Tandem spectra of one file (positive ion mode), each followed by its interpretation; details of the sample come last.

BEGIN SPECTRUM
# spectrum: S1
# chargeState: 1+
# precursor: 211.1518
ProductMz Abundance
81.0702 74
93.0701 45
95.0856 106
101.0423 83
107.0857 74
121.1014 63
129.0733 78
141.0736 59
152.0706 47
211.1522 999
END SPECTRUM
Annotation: The ion is C13H23S+. It comes off at 0.7 min.
Peaks:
  81.0702 C6H9+
  93.0701 C7H9+
  95.0856 C7H11+
  101.0423 C5H9S+
  107.0857 C8H11+
  129.0733 C7H13S+ (loss of C6H10)
  141.0736 C8H13S+ (loss of C5H10)
  211.1522 C13H23S+ precursor

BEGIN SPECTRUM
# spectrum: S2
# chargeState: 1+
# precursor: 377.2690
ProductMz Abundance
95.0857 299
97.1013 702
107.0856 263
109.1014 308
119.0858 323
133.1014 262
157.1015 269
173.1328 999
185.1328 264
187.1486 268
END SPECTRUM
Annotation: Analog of terpestacin (CC1=CCC2(C)C(=O)C(=O)C(=C(C)CO)C2CCC(C)C(O)CCC(C)=CCC1); mass difference -26.0157, -C2H2. That gives C23H36O4 ([M+H]+). Treat the relationship as a lead only. It comes off at 10.3 min.
Peaks:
  95.0857 C7H11+
  97.1013 C7H13+
  107.0856 C8H11+
  109.1014 C8H13+
  119.0858 C9H11+
  157.1015 C12H13+
  173.1328 C13H17+
  185.1328 C14H17+

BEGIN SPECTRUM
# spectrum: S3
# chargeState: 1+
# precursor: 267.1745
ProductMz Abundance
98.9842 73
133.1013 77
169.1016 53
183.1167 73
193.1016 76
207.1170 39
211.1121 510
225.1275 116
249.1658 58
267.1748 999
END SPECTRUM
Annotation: The ion is C19H23O+. It comes off at 10.6 min.
Peaks:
  169.1016 C13H13+ (loss of C6H10O)
  183.1167 C14H15+ (loss of C5H8O)
  193.1016 C15H13+ (loss of C4H10O)
  207.1170 C16H15+ (loss of C3H8O)
  211.1121 C15H15O+ (loss of C4H8)
  225.1275 C16H17O+ (loss of C3H6)
  267.1748 C19H23O+ precursor

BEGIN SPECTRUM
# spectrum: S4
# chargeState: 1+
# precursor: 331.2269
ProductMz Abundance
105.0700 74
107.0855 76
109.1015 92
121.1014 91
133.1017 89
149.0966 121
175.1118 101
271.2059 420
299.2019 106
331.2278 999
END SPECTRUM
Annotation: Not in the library, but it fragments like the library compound (CC(=O)OCC(=CC(=O)O)CCC1=C(C)CC(=O)C2C(C)(C)CCCC12C) offset by -46.0055 = -CH2O2. That gives C21H30O3 ([M+H]+). The link is tentative. It comes off at 10.8 min.
Peaks:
  105.0700 C8H9+
  107.0855 C8H11+
  109.1015 C8H13+
  149.0966 C10H13O+
  271.2059 C19H27O+ (loss of C2H4O2)
  299.2019 C20H27O2+ (loss of CH4O)
  331.2278 C21H31O3+ precursor

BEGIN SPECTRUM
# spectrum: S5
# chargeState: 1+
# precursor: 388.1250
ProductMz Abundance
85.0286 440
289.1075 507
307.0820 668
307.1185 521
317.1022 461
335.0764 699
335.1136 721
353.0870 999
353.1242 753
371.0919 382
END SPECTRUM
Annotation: C16H22NO10+; most likely C16H18O10 as [M+NH4]+. No structure assigned. It comes off at 0.7 min.
Peaks:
  85.0286 C4H5O2+
  307.0820 C15H15O7+ (loss of CH7NO3)
  335.0764 C16H15O8+ (loss of 2 H2O + NH3)
  353.0870 C16H17O9+ (loss of H2O + NH3)

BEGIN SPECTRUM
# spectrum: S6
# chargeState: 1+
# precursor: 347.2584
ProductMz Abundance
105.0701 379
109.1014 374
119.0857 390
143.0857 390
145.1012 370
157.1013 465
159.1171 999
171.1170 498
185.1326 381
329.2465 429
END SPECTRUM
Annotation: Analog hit: Iloprost | CC#CCC(C)C(O)C=CC1C(O)CC2CC(=CCCCC(=O)O)CC21 | [M+H-H2O]+ | delta +4.0313 | +H4. That gives C22H35O3+. The scaffold is a hypothesis. It comes off at 10.6 min.
Peaks:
  105.0701 C8H9+
  109.1014 C8H13+
  119.0857 C9H11+
  143.0857 C11H11+
  157.1013 C12H13+
  159.1171 C12H15+
  171.1170 C13H15+
  185.1326 C14H17+

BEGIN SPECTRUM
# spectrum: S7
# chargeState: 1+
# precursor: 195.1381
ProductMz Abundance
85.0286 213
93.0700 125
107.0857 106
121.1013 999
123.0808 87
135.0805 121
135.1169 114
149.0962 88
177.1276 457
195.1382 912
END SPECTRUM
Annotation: The ion is C12H19O2+. It comes off at 7.3 min.
Peaks:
  85.0286 C4H5O2+
  93.0700 C7H9+
  107.0857 C8H11+ (loss of C4H8O2)
  123.0808 C8H11O+ (loss of C4H8O)
  135.1169 C10H15+ (loss of C2H4O2)
  149.0962 C10H13O+ (loss of C2H6O)
  177.1276 C12H17O+ (loss of H2O)
  195.1382 C12H19O2+ precursor

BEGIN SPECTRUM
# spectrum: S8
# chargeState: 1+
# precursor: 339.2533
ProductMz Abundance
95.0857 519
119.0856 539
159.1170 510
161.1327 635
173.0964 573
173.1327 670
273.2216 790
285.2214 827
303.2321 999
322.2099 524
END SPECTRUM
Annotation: The ion is C20H35O4+. It comes off at 9.2 min.
Peaks:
  95.0857 C7H11+
  119.0856 C9H11+
  159.1170 C12H15+
  161.1327 C12H17+
  173.0964 C12H13O+
  173.1327 C13H17+
  273.2216 C19H29O+ (loss of CH6O3)
  285.2214 C20H29O+ (loss of 3 H2O)
  303.2321 C20H31O2+ (loss of 2 H2O)

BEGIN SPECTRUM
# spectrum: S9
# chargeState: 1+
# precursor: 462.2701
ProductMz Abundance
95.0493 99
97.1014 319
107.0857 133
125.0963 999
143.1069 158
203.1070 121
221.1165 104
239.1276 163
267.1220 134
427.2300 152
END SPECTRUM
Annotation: C22H40NO9+; most likely C22H36O9 as [M+NH4]+. No structure assigned. It comes off at 6.8 min.
Peaks:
  95.0493 C6H7O+
  97.1014 C7H13+
  107.0857 C8H11+
  125.0963 C8H13O+
  143.1069 C8H15O2+
  203.1070 C13H15O2+
  239.1276 C13H19O4+

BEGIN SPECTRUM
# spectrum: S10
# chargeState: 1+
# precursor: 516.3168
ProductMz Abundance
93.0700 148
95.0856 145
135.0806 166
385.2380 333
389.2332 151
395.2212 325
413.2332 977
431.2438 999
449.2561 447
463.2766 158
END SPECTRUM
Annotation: C26H46NO9+; most likely C26H42O9 as [M+NH4]+. No structure assigned. It comes off at 8.5 min.
Peaks:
  93.0700 C7H9+
  95.0856 C7H11+
  385.2380 C24H33O4+
  389.2332 C23H33O5+
  413.2332 C25H33O5+
  431.2438 C25H35O6+ (loss of CH11NO3)

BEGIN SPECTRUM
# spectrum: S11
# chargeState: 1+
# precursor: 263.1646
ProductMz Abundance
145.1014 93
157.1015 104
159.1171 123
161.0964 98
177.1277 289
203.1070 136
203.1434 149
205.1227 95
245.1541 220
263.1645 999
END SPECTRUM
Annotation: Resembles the [M+H-H2O]+ spectrum of Walleminone (C=C1CC(O)C(O)C(C)C(=O)CC2C1CC2(C)C, m/z 235.1693); the precursor differs by +CO. Ion formula C16H23O3+. The scaffold is a hypothesis. It comes off at 8.4 min.
Peaks:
  157.1015 C12H13+
  159.1171 C12H15+
  161.0964 C11H13O+
  177.1277 C12H17O+ (loss of C4H6O2)
  203.1070 C13H15O2+ (loss of C3H8O)
  203.1434 C14H19O+ (loss of C2H4O2)
  205.1227 C13H17O2+ (loss of C3H6O)
  245.1541 C16H21O2+ (loss of H2O)
  263.1645 C16H23O3+ precursor

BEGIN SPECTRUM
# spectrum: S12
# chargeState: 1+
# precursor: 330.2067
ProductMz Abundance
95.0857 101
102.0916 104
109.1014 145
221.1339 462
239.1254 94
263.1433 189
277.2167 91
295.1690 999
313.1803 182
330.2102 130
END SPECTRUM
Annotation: C20H28NO3+; most likely C20H24O3 as [M+NH4]+. No structure assigned. It comes off at 9.6 min.
Peaks:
  95.0857 C7H11+
  109.1014 C8H13+
  263.1433 C19H19O+ (loss of CH9NO2)
  295.1690 C20H23O2+ (loss of H2O + NH3)
  313.1803 C20H25O3+ (loss of NH3)
  330.2102 C20H28NO3+ precursor

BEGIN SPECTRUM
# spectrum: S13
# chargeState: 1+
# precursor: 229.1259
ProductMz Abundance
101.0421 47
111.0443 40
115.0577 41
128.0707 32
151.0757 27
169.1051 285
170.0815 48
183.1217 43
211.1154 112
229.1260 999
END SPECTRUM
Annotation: The ion is C12H21O2S+. It comes off at 1.7 min.
Peaks:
  101.0421 C5H9S+
  111.0443 C6H7O2+
  115.0577 C6H11S+
  151.0757 C9H11O2+ (loss of C3H10S)
  169.1051 C10H17S+ (loss of C2H4O2)
  211.1154 C12H19OS+ (loss of H2O)
  229.1260 C12H21O2S+ precursor

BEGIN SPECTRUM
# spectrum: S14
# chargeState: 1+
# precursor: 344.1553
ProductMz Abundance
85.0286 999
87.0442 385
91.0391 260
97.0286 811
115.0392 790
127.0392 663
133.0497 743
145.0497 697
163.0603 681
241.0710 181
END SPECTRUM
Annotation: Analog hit: 3-Hexenylvicianoside | CCC=CCCOC1OC(COC2OCC(O)C(O)C2O)C(O)C(O)C1O | [M+NH4]+ | delta -68.0626 | -C5H8. Formula C12H22O10, [M+NH4]+. Treat the relationship as a lead only. It comes off at 0.9 min.
Peaks:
  85.0286 C4H5O2+
  91.0391 C3H7O3+
  97.0286 C5H5O2+
  115.0392 C5H7O3+
  127.0392 C6H7O3+
  133.0497 C5H9O4+
  145.0497 C6H9O4+
  163.0603 C6H11O5+
  241.0710 C11H13O6+

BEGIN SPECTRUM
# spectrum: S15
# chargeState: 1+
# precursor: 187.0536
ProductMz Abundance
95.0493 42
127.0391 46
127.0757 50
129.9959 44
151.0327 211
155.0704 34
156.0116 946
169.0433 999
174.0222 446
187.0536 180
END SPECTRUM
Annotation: C7H11N2O2S+; most likely C7H10N2O2S as [M+H]+. No structure assigned. Class: Azoles. It comes off at 2.7 min.
Peaks:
  95.0493 C6H7O+ (loss of CH4N2OS)
  127.0757 C7H11O2+ (loss of N2S)
  129.9959 C4H4NO2S+ (loss of C3H7N)
  151.0327 C7H7N2S+ (loss of 2 H2O)
  156.0116 C6H6NO2S+ (loss of CH5N)
  169.0433 C7H9N2OS+ (loss of H2O)
  187.0536 C7H11N2O2S+ precursor
Candidates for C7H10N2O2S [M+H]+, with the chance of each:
  2-(1-hydroxyethyl)-N-methyl-1,3-thiazole-4-carboxamide, CNC(=O)c1csc(C(C)O)n1: 47%
  other: 53%

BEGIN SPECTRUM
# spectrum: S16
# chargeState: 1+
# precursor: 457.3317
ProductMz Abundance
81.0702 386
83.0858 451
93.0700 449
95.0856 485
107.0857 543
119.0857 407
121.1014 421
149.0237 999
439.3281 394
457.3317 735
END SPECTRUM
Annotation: The ion is C29H45O4+. It comes off at 9.6 min.
Peaks:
  81.0702 C6H9+
  83.0858 C6H11+
  93.0700 C7H9+
  95.0856 C7H11+
  107.0857 C8H11+
  119.0857 C9H11+
  149.0237 C8H5O3+
  457.3317 C29H45O4+ precursor

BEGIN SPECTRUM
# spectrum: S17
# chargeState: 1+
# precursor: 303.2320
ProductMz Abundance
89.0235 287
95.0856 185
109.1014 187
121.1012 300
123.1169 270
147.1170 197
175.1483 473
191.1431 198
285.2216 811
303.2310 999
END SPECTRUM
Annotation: The ion is C20H31O2+. It comes off at 10.7 min.
Peaks:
  95.0856 C7H11+
  109.1014 C8H13+
  123.1169 C9H15+
  147.1170 C11H15+
  175.1483 C13H19+
  191.1431 C13H19O+
  285.2216 C20H29O+ (loss of H2O)
  303.2310 C20H31O2+ precursor

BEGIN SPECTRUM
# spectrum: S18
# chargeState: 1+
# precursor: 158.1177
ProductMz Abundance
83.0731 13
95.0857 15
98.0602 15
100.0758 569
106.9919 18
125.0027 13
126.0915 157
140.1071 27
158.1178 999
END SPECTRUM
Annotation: The ion is C8H16NO2+. It comes off at 2.7 min.
Peaks:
  100.0758 C5H10NO+ (loss of C3H6O)
  126.0915 C7H12NO+ (loss of CH4O)
  140.1071 C8H14NO+ (loss of H2O)
  158.1178 C8H16NO2+ precursor

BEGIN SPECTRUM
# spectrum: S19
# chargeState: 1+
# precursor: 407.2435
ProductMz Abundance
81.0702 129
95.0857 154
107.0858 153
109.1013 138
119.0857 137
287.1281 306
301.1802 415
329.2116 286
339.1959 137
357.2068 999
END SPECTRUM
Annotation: C23H35O6+; most likely C23H34O6 as [M+H]+. No structure assigned. It comes off at 9.8 min.
Peaks:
  81.0702 C6H9+
  95.0857 C7H11+
  107.0858 C8H11+
  109.1013 C8H13+
  119.0857 C9H11+
  301.1802 C19H25O3+
  329.2116 C21H29O3+ (loss of C2H6O3)
  339.1959 C22H27O3+ (loss of CH8O3)
  357.2068 C22H29O4+ (loss of CH6O2)

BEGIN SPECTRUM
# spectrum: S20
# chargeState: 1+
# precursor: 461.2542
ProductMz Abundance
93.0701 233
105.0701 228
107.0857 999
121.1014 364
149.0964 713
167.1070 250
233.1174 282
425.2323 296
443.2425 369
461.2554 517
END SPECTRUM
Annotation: The ion is C26H37O7+. It comes off at 9.7 min.
Peaks:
  93.0701 C7H9+
  105.0701 C8H9+
  107.0857 C8H11+
  149.0964 C10H13O+
  167.1070 C10H15O2+
  233.1174 C14H17O3+
  425.2323 C26H33O5+ (loss of 2 H2O)
  443.2425 C26H35O6+ (loss of H2O)
  461.2554 C26H37O7+ precursor

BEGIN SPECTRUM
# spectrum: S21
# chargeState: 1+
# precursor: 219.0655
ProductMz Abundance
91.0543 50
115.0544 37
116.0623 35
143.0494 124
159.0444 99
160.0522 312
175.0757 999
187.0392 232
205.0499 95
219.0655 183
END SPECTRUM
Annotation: The ion is C12H11O4+. It comes off at 5.8 min.
Peaks:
  91.0543 C7H7+
  143.0494 C10H7O+ (loss of C2H4O3)
  159.0444 C10H7O2+ (loss of C2H4O2)
  160.0522 C10H8O2+•
  175.0757 C11H11O2+ (loss of CO2)
  187.0392 C11H7O3+ (loss of CH4O)
  205.0499 C11H9O4+ (loss of CH2)
  219.0655 C12H11O4+ precursor

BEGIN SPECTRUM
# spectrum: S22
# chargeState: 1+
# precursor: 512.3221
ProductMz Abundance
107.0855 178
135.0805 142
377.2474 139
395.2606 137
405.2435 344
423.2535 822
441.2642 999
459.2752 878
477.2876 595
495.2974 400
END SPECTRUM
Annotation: C27H46NO8+; most likely C27H42O8 as [M+NH4]+. No structure assigned. It comes off at 8.7 min.
Peaks:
  107.0855 C8H11+
  377.2474 C26H33O2+
  423.2535 C27H35O4+ (loss of H11NO4)
  441.2642 C27H37O5+ (loss of H9NO3)
  459.2752 C27H39O6+ (loss of 2 H2O + NH3)
  495.2974 C27H43O8+ (loss of NH3)

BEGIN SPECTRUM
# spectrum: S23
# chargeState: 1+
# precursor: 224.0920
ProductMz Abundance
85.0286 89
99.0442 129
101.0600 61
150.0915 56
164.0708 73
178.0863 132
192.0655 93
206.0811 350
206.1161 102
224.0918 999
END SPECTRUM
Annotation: C11H14NO4+; most likely C11H13NO4 as [M+H]+. No structure assigned. It comes off at 2.2 min.
Peaks:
  85.0286 C4H5O2+
  99.0442 C5H7O2+
  101.0600 C5H9O2+
  150.0915 C9H12NO+ (loss of C2H2O3)
  164.0708 C9H10NO2+ (loss of C2H4O2)
  178.0863 C10H12NO2+ (loss of CH2O2)
  192.0655 C10H10NO3+ (loss of CH4O)
  206.0811 C11H12NO3+ (loss of H2O)
  224.0918 C11H14NO4+ precursor

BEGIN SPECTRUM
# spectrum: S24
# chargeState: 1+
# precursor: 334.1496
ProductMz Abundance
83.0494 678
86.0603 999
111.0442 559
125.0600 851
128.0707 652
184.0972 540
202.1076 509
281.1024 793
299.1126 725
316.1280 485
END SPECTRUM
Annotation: The ion is C14H24NO8+. It comes off at 2.7 min.
Peaks:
  83.0494 C5H7O+
  111.0442 C6H7O2+
  125.0600 C7H9O2+
  184.0972 C9H14NO3+
  202.1076 C9H16NO4+
  281.1024 C14H17O6+ (loss of 2 H2O + NH3)
  299.1126 C14H19O7+ (loss of H2O + NH3)

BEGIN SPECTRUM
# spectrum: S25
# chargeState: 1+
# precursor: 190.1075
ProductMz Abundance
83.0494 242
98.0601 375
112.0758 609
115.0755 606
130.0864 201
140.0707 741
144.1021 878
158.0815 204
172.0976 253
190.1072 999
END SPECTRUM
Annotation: The ion is C8H16NO4+. It comes off at 1.7 min.
Peaks:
  83.0494 C5H7O+
  98.0601 C5H8NO+ (loss of C3H8O3)
  112.0758 C6H10NO+ (loss of C2H6O3)
  115.0755 C6H11O2+ (loss of C2H5NO2)
  130.0864 C6H12NO2+ (loss of C2H4O2)
  140.0707 C7H10NO2+ (loss of CH6O2)
  144.1021 C7H14NO2+ (loss of CH2O2)
  158.0815 C7H12NO3+ (loss of CH4O)
  172.0976 C8H14NO3+ (loss of H2O)
  190.1072 C8H16NO4+ precursor

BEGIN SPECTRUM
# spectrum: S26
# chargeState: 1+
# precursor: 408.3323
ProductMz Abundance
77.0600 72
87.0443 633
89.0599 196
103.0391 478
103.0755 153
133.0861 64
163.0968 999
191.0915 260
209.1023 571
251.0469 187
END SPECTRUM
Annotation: C21H46NO6+; most likely C21H42O6 as [M+NH4]+. No structure assigned. It comes off at 10.8 min.
Peaks:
  77.0600 C3H9O2+
  87.0443 C4H7O2+
  103.0391 C4H7O3+
  103.0755 C5H11O2+
  163.0968 C7H15O4+
  191.0915 C8H15O5+
  209.1023 C8H17O6+
Candidates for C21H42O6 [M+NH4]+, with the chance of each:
  2-[2-[2-(2-tridecoxyethoxy)ethoxy]ethoxy]acetic acid, CCCCCCCCCCCCCOCCOCCOCCOCC(=O)O: 30%
  other: 70%

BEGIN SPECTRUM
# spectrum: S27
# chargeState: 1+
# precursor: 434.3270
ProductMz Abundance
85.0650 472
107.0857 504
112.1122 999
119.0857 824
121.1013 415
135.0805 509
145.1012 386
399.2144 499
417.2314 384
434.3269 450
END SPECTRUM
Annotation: The ion is C26H44NO4+. It comes off at 9.5 min.
Peaks:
  85.0650 C5H9O+
  107.0857 C8H11+
  112.1122 C7H14N+
  119.0857 C9H11+
  434.3269 C26H44NO4+ precursor

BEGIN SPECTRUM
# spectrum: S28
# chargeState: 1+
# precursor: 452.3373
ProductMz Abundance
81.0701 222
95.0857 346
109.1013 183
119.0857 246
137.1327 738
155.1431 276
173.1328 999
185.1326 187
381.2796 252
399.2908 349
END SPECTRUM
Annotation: The ion is C26H46NO5+. It comes off at 10.1 min.
Peaks:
  81.0701 C6H9+
  95.0857 C7H11+
  109.1013 C8H13+
  119.0857 C9H11+
  137.1327 C10H17+
  155.1431 C10H19O+
  173.1328 C13H17+
  185.1326 C14H17+
  381.2796 C26H37O2+ (loss of H9NO3)
  399.2908 C26H39O3+ (loss of 2 H2O + NH3)

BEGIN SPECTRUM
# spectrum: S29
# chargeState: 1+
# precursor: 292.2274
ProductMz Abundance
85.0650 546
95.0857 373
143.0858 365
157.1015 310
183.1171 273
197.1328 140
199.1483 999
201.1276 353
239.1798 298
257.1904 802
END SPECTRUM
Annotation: C18H30NO2+; most likely C18H26O2 as [M+NH4]+. No structure assigned. It comes off at 9.2 min.
Peaks:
  85.0650 C5H9O+
  95.0857 C7H11+
  143.0858 C11H11+
  157.1015 C12H13+
  197.1328 C15H17+ (loss of C3H13NO2)
  199.1483 C15H19+ (loss of C3H11NO2)
  239.1798 C18H23+ (loss of 2 H2O + NH3)
  257.1904 C18H25O+ (loss of H2O + NH3)

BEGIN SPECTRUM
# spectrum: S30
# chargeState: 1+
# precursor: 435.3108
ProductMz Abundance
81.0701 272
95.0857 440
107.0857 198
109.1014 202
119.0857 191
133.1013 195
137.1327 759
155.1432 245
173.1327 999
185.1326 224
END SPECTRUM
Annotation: The ion is C26H43O5+. It comes off at 10.1 min.
Peaks:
  81.0701 C6H9+
  95.0857 C7H11+
  107.0857 C8H11+
  109.1014 C8H13+
  119.0857 C9H11+
  137.1327 C10H17+
  155.1432 C10H19O+
  173.1327 C13H17+
  185.1326 C14H17+

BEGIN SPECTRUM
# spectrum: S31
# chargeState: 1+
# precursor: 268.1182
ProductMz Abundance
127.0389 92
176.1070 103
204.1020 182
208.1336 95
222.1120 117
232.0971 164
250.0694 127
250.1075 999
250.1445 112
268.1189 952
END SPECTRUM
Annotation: C13H18NO5+; most likely C13H17NO5 as [M+H]+. No structure assigned. It comes off at 1.8 min.
Peaks:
  127.0389 C6H7O3+
  176.1070 C11H14NO+ (loss of C2H4O4)
  204.1020 C12H14NO2+ (loss of CH2O2 + H2O)
  222.1120 C12H16NO3+ (loss of CH2O2)
  232.0971 C13H14NO3+ (loss of 2 H2O)
  250.1075 C13H16NO4+ (loss of H2O)
  268.1189 C13H18NO5+ precursor

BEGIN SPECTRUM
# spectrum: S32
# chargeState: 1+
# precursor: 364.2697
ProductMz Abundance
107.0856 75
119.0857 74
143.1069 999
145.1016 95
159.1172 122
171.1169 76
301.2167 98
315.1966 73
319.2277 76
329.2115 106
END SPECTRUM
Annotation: C18H38NO6+; most likely C18H34O6 as [M+NH4]+. No structure assigned. It comes off at 10.4 min.
Peaks:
  107.0856 C8H11+
  119.0857 C9H11+
  143.1069 C8H15O2+
  159.1172 C12H15+
  171.1169 C13H15+

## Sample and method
Source given for the study: Ocean Environmental Samples
Mass spectrometer: Q Exactive
Study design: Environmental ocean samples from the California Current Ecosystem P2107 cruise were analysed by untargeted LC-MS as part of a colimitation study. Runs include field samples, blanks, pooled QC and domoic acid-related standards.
Method: Q Exactive
Dataset: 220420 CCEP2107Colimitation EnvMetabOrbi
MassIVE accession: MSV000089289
